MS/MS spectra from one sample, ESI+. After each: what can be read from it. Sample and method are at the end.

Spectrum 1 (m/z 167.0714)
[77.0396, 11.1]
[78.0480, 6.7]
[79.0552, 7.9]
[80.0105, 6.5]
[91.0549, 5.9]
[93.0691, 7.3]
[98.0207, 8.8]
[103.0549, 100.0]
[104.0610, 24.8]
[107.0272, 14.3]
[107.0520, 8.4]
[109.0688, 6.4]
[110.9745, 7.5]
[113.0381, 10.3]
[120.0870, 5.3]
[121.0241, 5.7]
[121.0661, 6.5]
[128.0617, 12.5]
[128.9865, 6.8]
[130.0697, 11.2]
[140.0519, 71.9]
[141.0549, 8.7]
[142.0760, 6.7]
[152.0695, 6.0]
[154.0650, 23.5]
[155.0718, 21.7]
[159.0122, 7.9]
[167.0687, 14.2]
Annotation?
Likely formula C9H10O3 ([M+H]+, ion C9H11O3+). Observed at 3.0 min.
Peak assignments: 154.0650 C8H10O3+•; 121.0661 C8H9O+ (loss of CH2O2); 103.0549 C8H7+ (loss of CH2O2 + H2O); 91.0549 C7H7+ (loss of C2H4O3); 79.0552 C6H7+ (loss of C3H4O3); 77.0396 C6H5+ (loss of C3H6O3)
Ranked candidates for C9H10O3 [M+H]+: 3-phenyllactic acid, O=C(O)C(O)Cc1ccccc1, p=11%; not listed, p=89%

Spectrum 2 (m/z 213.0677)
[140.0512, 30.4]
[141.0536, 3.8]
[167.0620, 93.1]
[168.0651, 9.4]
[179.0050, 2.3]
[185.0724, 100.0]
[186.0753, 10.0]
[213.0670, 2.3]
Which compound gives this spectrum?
Likely formula C12H8N2O2 ([M+H]+, ion C12H9N2O2+). Observed at 3.0 min.
Peak assignments: 213.0670 C12H9N2O2+ (precursor); 185.0724 C11H9N2O+ (loss of CO); 167.0620 C11H7N2+ (loss of CH2O2); 140.0512 C10H6N+ (loss of C2H3NO2)
Ranked candidates for C12H8N2O2 [M+H]+: 9H-pyrido[3,4-b]indole-3-carboxylic acid, O=C(O)c1cc2c(cn1)[nH]c1ccccc12, p=24%; 1,6-Phenazinediol, O=c1cccc2[nH]c3c(O)cccc3nc1-2, p=5%; not listed, p=71%

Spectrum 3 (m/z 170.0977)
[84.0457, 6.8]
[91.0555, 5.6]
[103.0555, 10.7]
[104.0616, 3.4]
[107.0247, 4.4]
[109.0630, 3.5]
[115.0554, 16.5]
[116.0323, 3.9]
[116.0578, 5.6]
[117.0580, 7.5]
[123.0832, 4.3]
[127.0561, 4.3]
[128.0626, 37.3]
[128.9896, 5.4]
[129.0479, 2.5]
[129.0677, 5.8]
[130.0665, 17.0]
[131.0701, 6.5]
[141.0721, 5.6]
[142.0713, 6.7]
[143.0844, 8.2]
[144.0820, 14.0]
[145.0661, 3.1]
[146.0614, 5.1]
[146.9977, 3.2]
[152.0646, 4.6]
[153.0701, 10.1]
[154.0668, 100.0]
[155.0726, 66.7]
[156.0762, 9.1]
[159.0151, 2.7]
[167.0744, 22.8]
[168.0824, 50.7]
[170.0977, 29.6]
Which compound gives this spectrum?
The ion is C12H12N+. Observed at 3.1 min.
Peak assignments: 170.0977 C12H12N+ (precursor); 154.0668 C11H8N+ (loss of CH4); 144.0820 C10H10N+ (loss of C2H2); 141.0721 C11H9+ (loss of CH3N); 130.0665 C9H8N+ (loss of C3H4); 128.0626 C10H8+•; 127.0561 C10H7+ (loss of C2H5N); 115.0554 C9H7+ (loss of C3H5N); 103.0555 C8H7+ (loss of C4H5N); 91.0555 C7H7+ (loss of C5H5N)

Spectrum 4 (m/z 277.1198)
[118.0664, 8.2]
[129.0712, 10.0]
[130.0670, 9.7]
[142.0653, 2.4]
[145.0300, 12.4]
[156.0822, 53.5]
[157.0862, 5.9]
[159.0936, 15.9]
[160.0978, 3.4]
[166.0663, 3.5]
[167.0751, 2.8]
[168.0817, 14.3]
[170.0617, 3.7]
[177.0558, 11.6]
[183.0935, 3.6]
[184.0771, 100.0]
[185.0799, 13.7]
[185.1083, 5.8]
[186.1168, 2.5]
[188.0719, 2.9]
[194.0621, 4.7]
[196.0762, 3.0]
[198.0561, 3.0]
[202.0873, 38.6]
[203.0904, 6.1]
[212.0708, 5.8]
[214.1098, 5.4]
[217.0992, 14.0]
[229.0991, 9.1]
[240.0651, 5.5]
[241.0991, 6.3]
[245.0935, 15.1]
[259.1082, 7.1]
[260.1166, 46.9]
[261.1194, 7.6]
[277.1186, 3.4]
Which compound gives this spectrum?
Level 4: C14H16N2O4 | [M+H]+. Observed at 3.1 min.
Peak assignments: 277.1186 C14H17N2O4+ (precursor); 260.1166 C14H16N2O3+•; 259.1082 C14H15N2O3+ (loss of H2O); 245.0935 C13H13N2O3+ (loss of CH4O); 241.0991 C14H13N2O2+ (loss of 2 H2O); 229.0991 C13H13N2O2+ (loss of CH4O2); 217.0992 C12H13N2O2+ (loss of C2H4O2); 202.0873 C12H12NO2+ (loss of C2H5NO2); 194.0621 C13H8NO+ (loss of CH9NO3); 185.1083 C12H13N2+ (loss of C2H4O4); 184.0771 C12H10NO+ (loss of C2H7NO3); 177.0558 C10H9O3+; 168.0817 C12H10N+; 159.0936 C10H11N2+; 156.0822 C11H10N+; 145.0300 C9H5O2+; 130.0670 C9H8N+; 129.0712 C10H9+; 118.0664 C8H8N+

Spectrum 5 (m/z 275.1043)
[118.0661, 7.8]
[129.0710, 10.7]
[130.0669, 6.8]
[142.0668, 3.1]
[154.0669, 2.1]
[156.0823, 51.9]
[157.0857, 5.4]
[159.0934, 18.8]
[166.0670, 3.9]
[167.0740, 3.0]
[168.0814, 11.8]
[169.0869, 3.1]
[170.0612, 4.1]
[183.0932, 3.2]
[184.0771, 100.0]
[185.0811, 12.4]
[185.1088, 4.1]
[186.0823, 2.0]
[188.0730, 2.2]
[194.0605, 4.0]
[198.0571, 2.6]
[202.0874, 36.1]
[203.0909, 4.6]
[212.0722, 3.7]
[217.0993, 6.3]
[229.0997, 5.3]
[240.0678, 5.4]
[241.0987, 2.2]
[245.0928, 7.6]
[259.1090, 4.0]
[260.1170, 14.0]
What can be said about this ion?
Level 4: C14H14N2O4 | [M+H]+. Observed at 3.1 min.
Peak assignments: 245.0928 C13H13N2O3+ (loss of CH2O); 240.0678 C14H10NO3+ (loss of H2O + NH3); 229.0997 C13H13N2O2+ (loss of CH2O2); 217.0993 C12H13N2O2+ (loss of C2H2O2); 202.0874 C12H12NO2+ (loss of C2H3NO2); 194.0605 C13H8NO+ (loss of CH7NO3); 185.1088 C12H13N2+ (loss of C2H2O4); 184.0771 C12H10NO+ (loss of C2H5NO3); 170.0612 C11H8NO+; 168.0814 C12H10N+; 159.0934 C10H11N2+; 156.0823 C11H10N+; 130.0669 C9H8N+; 129.0710 C10H9+; 118.0661 C8H8N+

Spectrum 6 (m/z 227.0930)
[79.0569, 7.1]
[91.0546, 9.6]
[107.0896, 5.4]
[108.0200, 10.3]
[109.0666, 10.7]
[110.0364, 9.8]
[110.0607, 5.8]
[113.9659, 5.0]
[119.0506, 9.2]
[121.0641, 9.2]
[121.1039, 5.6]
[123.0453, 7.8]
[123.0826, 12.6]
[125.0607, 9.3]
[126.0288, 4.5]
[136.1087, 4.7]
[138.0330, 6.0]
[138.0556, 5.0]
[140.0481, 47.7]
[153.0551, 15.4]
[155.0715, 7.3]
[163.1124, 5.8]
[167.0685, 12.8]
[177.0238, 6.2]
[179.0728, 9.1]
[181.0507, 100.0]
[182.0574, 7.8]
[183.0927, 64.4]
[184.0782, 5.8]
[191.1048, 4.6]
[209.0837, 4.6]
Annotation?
Likely formula C11H14O5 ([M+H]+, ion C11H15O5+). Observed at 3.1 min.
Peak assignments: 209.0837 C11H13O4+ (loss of H2O); 181.0507 C9H9O4+ (loss of C2H6O); 179.0728 C10H11O3+ (loss of CH4O2); 155.0715 C8H11O3+ (loss of C3H4O2); 153.0551 C8H9O3+ (loss of C3H6O2); 140.0481 C7H8O3+•; 125.0607 C7H9O2+; 123.0826 C8H11O+; 123.0453 C7H7O2+; 119.0506 C8H7O+; 109.0666 C7H9O+; 91.0546 C7H7+
Ranked candidates for C11H14O5 [M+H]+: COc1cc(C(=O)CCO)cc(OC)c1O, p=45%; 3-hydroxy-1-(3-hydroxy-4,5-dimethoxyphenyl)propan-1-one, COc1cc(C(=O)CCO)cc(O)c1OC, p=13%; 3-hydroxy-1-(2-hydroxy-4,6-dimethoxyphenyl)propan-1-one, COc1cc(O)c(C(=O)CCO)c(OC)c1, p=6%; 3-hydroxy-1-(2-hydroxy-4,5-dimethoxyphenyl)propan-1-one, COc1cc(O)c(C(=O)CCO)cc1OC, p=4%; not listed, p=32%

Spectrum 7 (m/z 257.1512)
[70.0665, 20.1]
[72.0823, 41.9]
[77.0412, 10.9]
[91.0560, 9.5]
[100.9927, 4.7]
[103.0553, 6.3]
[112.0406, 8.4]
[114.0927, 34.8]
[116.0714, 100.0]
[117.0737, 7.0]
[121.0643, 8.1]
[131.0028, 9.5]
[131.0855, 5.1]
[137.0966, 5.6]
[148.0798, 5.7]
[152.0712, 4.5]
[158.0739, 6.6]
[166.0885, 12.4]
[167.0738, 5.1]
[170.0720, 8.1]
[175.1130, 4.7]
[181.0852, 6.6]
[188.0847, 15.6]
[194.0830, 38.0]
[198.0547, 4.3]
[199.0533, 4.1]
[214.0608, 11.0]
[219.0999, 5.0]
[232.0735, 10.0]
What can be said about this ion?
Likely formula C12H20N2O4 ([M+H]+, ion C12H21N2O4+). Class: Carboxylic acids and derivatives. Observed at 3.1 min.
Peak assignments: 194.0830 C10H12NO3+ (loss of C2H9NO); 188.0847 C12H12O2+•; 166.0885 C9H12NO2+ (loss of C3H9NO2); 152.0712 C8H10NO2+; 137.0966 C9H13O+; 116.0714 C5H10NO2+; 114.0927 C6H12NO+; 112.0406 C5H6NO2+; 103.0553 C8H7+; 91.0560 C7H7+; 72.0823 C4H10N+; 70.0665 C4H8N+
Ranked candidates for C12H20N2O4 [M+H]+: CC(=O)NC(C(=O)N1CCCC1C(=O)O)C(C)C, p=17%; not listed, p=83%

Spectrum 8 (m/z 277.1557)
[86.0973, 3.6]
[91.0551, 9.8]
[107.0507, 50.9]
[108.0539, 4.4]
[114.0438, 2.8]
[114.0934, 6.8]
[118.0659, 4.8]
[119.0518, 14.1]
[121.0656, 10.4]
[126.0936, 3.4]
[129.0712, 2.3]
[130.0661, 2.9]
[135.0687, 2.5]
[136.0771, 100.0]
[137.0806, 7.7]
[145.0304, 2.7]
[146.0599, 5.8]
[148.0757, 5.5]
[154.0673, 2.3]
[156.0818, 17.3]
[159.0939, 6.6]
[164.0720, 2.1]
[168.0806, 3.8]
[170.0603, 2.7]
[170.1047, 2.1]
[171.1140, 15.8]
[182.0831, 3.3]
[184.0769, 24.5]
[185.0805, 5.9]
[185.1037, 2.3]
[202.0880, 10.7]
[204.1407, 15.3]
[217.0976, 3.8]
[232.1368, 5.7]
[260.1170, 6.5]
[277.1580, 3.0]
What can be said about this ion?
[M+H]+ of C15H20N2O3. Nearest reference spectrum Cyclo(Tyr-Leu), CC(C)CC1NC(=O)C(Cc2ccc(O)cc2)NC1=O; the fit is partial, so an isomer is as likely. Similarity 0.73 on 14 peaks. Observed at 3.2 min.
Peak assignments: 277.1580 C15H21N2O3+ (precursor); 232.1368 C14H18NO2+ (loss of CH3NO); 204.1407 C13H18NO+ (loss of C2H3NO2); 171.1140 C8H15N2O2+; 164.0720 C9H10NO2+; 136.0771 C8H10NO+; 126.0936 C7H12NO+; 121.0656 C8H9O+; 118.0659 C8H8N+; 114.0934 C6H12NO+; 107.0507 C7H7O+; 91.0551 C7H7+; 86.0973 C5H12N+

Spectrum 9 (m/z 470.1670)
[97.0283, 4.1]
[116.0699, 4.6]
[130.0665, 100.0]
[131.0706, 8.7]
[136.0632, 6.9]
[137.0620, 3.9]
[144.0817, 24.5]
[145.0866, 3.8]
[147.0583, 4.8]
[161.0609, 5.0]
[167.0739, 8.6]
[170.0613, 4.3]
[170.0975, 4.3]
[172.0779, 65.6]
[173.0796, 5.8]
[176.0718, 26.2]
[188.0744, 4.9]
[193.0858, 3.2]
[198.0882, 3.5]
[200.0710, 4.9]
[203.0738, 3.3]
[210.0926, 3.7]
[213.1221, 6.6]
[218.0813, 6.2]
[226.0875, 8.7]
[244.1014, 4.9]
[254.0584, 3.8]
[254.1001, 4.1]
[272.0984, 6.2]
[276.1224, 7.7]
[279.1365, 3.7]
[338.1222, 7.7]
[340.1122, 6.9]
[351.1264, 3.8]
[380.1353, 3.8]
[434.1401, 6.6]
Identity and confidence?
Likely formula C21H27NO11 ([M+H]+, ion C21H28NO11+). Observed at 3.2 min.
Peak assignments: 272.0984 C8H18NO9+; 254.1001 C19H12N+; 226.0875 C14H12NO2+; 200.0710 C12H10NO2+; 176.0718 C10H10NO2+; 172.0779 C11H10NO+; 170.0975 C12H12N+; 170.0613 C11H8NO+; 161.0609 C10H9O2+; 144.0817 C10H10N+; 130.0665 C9H8N+; 97.0283 C5H5O2+
Ranked candidates for C21H27NO11 [M+H]+: O=C(Cc1cn(C2OC(CO)C(O)C2O)c2ccccc12)OCC1OC(O)C(O)C(O)C1O (in silico), p=9%; O=C(O)Cc1cn(C2OCC(O)C(O)C2OC2OC(CO)C(O)C(O)C2O)c2ccccc12, p=4%; O=C(Cc1cn(C2OC(CO)C(O)C2O)c2ccccc12)OC1OC(CO)C(O)C(O)C1O (in silico), p=3%; not listed, p=84%

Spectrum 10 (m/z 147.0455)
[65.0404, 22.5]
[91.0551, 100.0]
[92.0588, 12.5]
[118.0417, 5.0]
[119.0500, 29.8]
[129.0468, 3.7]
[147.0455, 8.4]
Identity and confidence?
The ion is C9H7O2+. Observed at 3.2 min.
Peak assignments: 147.0455 C9H7O2+ (precursor); 119.0500 C8H7O+ (loss of CO); 91.0551 C7H7+ (loss of C2O2); 65.0404 C5H5+ (loss of C4H2O2)

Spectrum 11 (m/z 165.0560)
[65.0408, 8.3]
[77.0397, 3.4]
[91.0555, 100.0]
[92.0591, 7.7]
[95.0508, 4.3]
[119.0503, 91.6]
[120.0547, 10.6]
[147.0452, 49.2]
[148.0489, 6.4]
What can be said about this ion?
The ion is C9H9O3+. Class: Cinnamic acids and derivatives. Observed at 3.2 min.
Peak assignments: 147.0452 C9H7O2+ (loss of H2O); 119.0503 C8H7O+ (loss of CH2O2); 95.0508 C6H7O+ (loss of C3H2O2); 91.0555 C7H7+ (loss of C2H2O3)

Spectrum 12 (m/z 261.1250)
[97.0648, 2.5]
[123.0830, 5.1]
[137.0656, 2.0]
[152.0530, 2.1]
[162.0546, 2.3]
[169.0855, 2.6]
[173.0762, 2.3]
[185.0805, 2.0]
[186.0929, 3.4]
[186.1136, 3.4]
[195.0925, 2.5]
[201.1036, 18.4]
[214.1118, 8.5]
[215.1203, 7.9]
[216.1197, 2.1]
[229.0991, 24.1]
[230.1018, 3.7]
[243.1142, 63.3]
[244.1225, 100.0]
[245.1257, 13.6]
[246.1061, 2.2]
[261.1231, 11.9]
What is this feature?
Likely formula C14H16N2O3 ([M+H]+, ion C14H17N2O3+). Observed at 3.3 min.
Peak assignments: 261.1231 C14H17N2O3+ (precursor); 244.1225 C14H16N2O2+•; 243.1142 C14H15N2O2+ (loss of H2O); 229.0991 C13H13N2O2+ (loss of CH4O); 215.1203 C13H15N2O+ (loss of CH2O2); 201.1036 C12H13N2O+ (loss of C2H4O2)

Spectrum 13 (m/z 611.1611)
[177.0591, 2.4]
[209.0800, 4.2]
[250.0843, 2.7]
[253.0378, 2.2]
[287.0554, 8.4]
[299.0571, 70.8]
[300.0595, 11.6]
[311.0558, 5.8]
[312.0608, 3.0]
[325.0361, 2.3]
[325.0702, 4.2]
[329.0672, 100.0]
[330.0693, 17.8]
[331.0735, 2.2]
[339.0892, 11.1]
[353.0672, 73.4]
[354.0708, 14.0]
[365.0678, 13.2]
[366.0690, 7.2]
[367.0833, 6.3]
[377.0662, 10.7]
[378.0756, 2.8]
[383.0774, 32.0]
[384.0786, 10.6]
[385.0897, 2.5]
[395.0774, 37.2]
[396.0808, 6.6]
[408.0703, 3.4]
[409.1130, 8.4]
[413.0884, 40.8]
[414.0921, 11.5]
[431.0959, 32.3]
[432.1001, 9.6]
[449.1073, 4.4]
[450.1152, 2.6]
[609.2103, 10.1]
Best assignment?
The ion is C27H31O16+. Class: Flavonoids. Observed at 3.3 min.
Peak assignments: 413.0884 C21H17O9+; 383.0774 C20H15O8+; 367.0833 C20H15O7+; 353.0672 C19H13O7+; 339.0892 C19H15O6+; 329.0672 C17H13O7+; 311.0558 C17H11O6+; 299.0571 C16H11O6+

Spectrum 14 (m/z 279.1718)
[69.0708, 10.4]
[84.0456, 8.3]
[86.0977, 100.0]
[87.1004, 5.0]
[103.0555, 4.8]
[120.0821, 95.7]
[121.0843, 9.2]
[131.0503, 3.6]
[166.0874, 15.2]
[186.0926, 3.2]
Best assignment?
The ion is C15H23N2O3+. Class: Carboxylic acids and derivatives. Observed at 3.3 min.
Peak assignments: 166.0874 C9H12NO2+; 120.0821 C8H10N+; 103.0555 C8H7+; 86.0977 C5H12N+; 84.0456 C4H6NO+; 69.0708 C5H9+

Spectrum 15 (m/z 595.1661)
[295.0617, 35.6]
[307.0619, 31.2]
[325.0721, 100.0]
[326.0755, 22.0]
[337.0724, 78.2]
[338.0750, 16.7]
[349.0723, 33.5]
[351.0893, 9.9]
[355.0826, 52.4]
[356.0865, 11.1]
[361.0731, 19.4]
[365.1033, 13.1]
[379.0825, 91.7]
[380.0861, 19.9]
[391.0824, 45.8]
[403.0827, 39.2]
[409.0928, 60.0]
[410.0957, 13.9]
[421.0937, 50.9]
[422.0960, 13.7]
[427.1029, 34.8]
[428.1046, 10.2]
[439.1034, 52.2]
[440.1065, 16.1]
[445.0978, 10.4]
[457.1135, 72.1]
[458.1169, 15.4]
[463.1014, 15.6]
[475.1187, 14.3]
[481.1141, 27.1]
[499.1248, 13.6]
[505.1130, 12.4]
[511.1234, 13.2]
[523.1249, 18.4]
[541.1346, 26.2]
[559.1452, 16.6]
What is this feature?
[M+H]+ of Vicenin 2 (C27H30O15); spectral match. O=c1cc(-c2ccc(O)cc2)oc2c(C3OC(CO)C(O)C(O)C3O)c(O)c(C3OC(CO)C(O)C(O)C3O)c(O)c12 The isomer 5,7-dihydroxy-3-(4-hydroxyphenyl)-6,8-bis[3,4,5-trihydroxy-6-(hydroxymethyl)oxan-2-yl]chromen-4-one (O=c1c(-c2ccc(O)cc2)coc2c(C3OC(CO)C(O)C(O)C3O)c(O)c(C3OC(CO)C(O)C(O)C3O)c(O)c12) fits about as well. (Phenylpropanoids and polyketides > Flavonoids). Observed at 3.4 min.
Peak assignments: 523.1249 C27H23O11+ (loss of H8O4); 499.1248 C25H23O11+ (loss of C2H8O4); 481.1141 C25H21O10+; 365.1033 C21H17O6+; 355.0826 C19H15O7+; 351.0893 C20H15O6+; 337.0724 C19H13O6+; 325.0721 C18H13O6+; 307.0619 C18H11O5+; 295.0617 C17H11O5+

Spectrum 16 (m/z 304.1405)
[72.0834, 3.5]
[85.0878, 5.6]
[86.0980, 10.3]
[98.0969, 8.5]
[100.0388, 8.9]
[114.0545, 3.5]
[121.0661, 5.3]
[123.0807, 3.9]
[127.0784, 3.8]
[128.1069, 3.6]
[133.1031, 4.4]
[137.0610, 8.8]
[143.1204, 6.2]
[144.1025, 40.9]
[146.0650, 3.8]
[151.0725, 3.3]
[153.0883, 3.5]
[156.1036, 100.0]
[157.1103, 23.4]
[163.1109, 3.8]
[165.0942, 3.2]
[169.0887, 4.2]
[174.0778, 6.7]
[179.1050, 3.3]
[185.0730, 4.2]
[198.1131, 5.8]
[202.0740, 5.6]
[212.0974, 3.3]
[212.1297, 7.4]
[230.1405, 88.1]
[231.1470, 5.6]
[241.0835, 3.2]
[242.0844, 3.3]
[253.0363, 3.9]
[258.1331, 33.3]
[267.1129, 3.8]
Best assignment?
The ion is C13H22NO7+. Class: Carboxylic acids and derivatives. Observed at 3.4 min.
Peak assignments: 230.1405 C11H20NO4+ (loss of C2H2O3); 212.1297 C11H18NO3+ (loss of C2H4O4); 202.0740 C8H12NO5+; 198.1131 C10H16NO3+; 174.0778 C7H12NO4+; 169.0887 C9H13O3+; 156.1036 C8H14NO2+; 144.1025 C7H14NO2+; 137.0610 C8H9O2+; 133.1031 C10H13+; 121.0661 C8H9O+; 98.0969 C6H12N+; 86.0980 C5H12N+

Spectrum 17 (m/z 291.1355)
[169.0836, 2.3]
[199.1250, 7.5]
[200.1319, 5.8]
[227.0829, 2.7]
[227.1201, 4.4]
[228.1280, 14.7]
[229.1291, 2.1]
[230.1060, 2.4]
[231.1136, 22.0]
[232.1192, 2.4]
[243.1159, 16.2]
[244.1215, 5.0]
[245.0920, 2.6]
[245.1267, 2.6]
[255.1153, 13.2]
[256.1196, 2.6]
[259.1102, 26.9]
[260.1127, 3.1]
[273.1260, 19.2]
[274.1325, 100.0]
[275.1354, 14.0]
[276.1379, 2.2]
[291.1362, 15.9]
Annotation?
Likely formula C15H18N2O4 ([M+H]+, ion C15H19N2O4+). Observed at 3.4 min.
Peak assignments: 291.1362 C15H19N2O4+ (precursor); 274.1325 C15H18N2O3+•; 273.1260 C15H17N2O3+ (loss of H2O); 259.1102 C14H15N2O3+ (loss of CH4O); 255.1153 C15H15N2O2+ (loss of 2 H2O); 243.1159 C14H15N2O2+ (loss of CH4O2); 231.1136 C13H15N2O2+ (loss of C2H4O2); 228.1280 C14H16N2O+•; 227.1201 C14H15N2O+ (loss of CH2O2 + H2O); 199.1250 C13H15N2+ (loss of C2H4O4)
Ranked candidates for C15H18N2O4 [M+H]+: COc1ccc(-c2c(C)n([O-])c(C)c(C)[n+]2=O)cc1OC, p=45%; not listed, p=55%

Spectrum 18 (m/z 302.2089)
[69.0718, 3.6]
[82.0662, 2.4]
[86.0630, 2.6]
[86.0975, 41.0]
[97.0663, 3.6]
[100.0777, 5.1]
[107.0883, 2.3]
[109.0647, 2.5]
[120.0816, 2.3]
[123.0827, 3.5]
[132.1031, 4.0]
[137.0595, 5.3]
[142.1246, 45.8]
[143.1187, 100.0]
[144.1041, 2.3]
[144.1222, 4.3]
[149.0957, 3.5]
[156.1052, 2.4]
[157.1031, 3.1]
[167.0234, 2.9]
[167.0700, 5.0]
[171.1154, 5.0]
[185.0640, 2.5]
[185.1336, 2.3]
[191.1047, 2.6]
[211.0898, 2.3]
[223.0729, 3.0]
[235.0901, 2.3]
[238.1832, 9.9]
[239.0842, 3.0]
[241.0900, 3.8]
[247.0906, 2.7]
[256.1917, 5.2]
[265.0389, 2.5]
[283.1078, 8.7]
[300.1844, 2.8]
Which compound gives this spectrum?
Likely formula C14H27N3O4 ([M+H]+, ion C14H28N3O4+). Observed at 3.5 min.
Peak assignments: 171.1154 C8H15N2O2+; 143.1187 C7H15N2O+; 142.1246 C8H16NO+; 100.0777 C5H10NO+; 86.0975 C5H12N+
Ranked candidates for C14H27N3O4 [M+H]+: Gly-Ile-Ile, CCC(C)C(NC(=O)C(NC(=O)CN)C(C)CC)C(=O)O, p=10%; Gly-Ile-Leu, CCC(C)C(NC(=O)CN)C(=O)NC(CC(C)C)C(=O)O, p=5%; Gly-Leu-Ile, CCC(C)C(NC(=O)C(CC(C)C)NC(=O)CN)C(=O)O, p=4%; not listed, p=81%

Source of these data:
Species: Zea mays
Mass spectrometer: maXis
Preparation in this study: Foodomics extraction protocol for silage samples; LC-MS on a maXis QTOF instrument.
Treatment: after ensiling
Material: corn silage
Data set: Corn silage samples 2017-2018
Accession: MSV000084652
